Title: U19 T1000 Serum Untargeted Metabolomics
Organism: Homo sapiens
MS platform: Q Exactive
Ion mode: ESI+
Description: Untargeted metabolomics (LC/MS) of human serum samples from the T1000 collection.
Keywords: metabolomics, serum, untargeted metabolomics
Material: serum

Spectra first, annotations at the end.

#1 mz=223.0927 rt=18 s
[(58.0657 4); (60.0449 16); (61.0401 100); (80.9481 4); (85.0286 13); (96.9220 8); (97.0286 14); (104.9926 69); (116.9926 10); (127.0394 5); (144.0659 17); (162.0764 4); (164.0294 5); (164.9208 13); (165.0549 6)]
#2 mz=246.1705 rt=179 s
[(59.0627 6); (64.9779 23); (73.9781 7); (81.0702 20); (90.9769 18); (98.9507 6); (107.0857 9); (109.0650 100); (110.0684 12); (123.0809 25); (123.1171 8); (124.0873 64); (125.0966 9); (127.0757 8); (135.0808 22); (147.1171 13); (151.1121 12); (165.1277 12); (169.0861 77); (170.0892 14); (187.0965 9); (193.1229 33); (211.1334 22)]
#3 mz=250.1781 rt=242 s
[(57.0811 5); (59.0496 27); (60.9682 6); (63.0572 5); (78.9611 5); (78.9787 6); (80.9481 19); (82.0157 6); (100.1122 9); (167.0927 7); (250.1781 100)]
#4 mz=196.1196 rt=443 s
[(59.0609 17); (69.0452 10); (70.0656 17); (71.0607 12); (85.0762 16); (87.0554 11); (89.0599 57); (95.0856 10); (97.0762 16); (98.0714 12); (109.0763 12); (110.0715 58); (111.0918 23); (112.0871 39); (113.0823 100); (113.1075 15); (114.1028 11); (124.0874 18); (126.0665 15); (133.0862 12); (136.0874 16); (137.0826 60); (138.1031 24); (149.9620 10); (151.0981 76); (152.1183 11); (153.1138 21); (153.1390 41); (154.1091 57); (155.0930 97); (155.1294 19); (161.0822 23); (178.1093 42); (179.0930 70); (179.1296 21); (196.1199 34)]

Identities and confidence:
1 (223.0927): Likely formula C7H14N2O6 ([M+H]+, ion C7H15N2O6+). Class: Organooxygen compounds. Confidence 1.00.
Candidates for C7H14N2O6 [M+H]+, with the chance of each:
- 0.49 NC(=O)NC1OC(CO)C(O)C(O)C1O
- 0.51 not listed
Peak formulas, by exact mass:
- 58.0657 C3H8N+
- 60.0449 C2H6NO+
- 85.0286 C4H5O2+
- 97.0286 C5H5O2+
- 116.9926 C2HN2O4+
- 127.0394 C6H7O3+ loss of CH8N2O3
- 144.0659 C6H10NO3+ loss of CH5NO3
- 162.0764 C6H12NO4+ loss of CH3NO2
2 (246.1705): Likely formula C12H20O4 ([M+NH4]+, ion C12H24NO4+).
Peak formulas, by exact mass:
- 81.0702 C6H9+
- 107.0857 C8H11+
- 109.0650 C7H9O+
- 123.0809 C8H11O+
- 123.1171 C9H15+
- 125.0966 C8H13O+
- 127.0757 C7H11O2+
- 135.0808 C9H11O+
- 147.1171 C11H15+ loss of CH9NO4
- 151.1121 C10H15O+ loss of C2H9NO3
- 165.1277 C11H17O+ loss of CH7NO3
- 169.0861 C9H13O3+ loss of C3H11NO
- 187.0965 C9H15O4+ loss of C3H9N
- 193.1229 C12H17O2+ loss of 2 H2O + NH3
- 211.1334 C12H19O3+ loss of H2O + NH3
3 (250.1781): The ion is C13H25NNaO2+. Another ion of the same compound would help confirm this. Confidence 0.98.
Peak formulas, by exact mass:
- 59.0496 C3H7O+
- 78.9787 C2NaO2+
- 100.1122 C6H14N+
- 250.1781 precursor
4 (196.1196): The ion is C8H14N5O+. Confidence 0.98.
Peak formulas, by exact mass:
- 59.0609 C2H7N2+
- 69.0452 C3H5N2+
- 70.0656 C4H8N+
- 71.0607 C3H7N2+
- 85.0762 C4H9N2+
- 87.0554 C3H7N2O+
- 97.0762 C5H9N2+ loss of C3H5N3O
- 98.0714 C4H8N3+ loss of C4H6N2O
- 109.0763 C6H9N2+ loss of C2H5N3O
- 110.0715 C5H8N3+ loss of C3H6N2O
- 111.0918 C6H11N2+ loss of C2H3N3O
- 112.0871 C5H10N3+ loss of C3H4N2O
- 113.0823 C4H9N4+ loss of C4H5NO
- 113.1075 C6H13N2+ loss of C2HN3O
- 114.1028 C5H12N3+ loss of C3H2N2O
- 124.0874 C6H10N3+ loss of C2H4N2O
- 126.0665 C5H8N3O+ loss of C3H6N2
- 136.0874 C7H10N3+ loss of CH4N2O
- 137.0826 C6H9N4+ loss of C2H5NO
- 138.1031 C7H12N3+ loss of CH2N2O
- 151.0981 C7H11N4+ loss of CH3NO
- 153.1138 C7H13N4+ loss of HNCO
- 154.1091 C6H12N5+ loss of C2H2O
- 155.0930 C6H11N4O+ loss of C2H3N
- 161.0822 C8H9N4+ loss of H2O + NH3
- 178.1093 C8H12N5+ loss of H2O
- 179.0930 C8H11N4O+ loss of NH3
- 196.1199 precursor
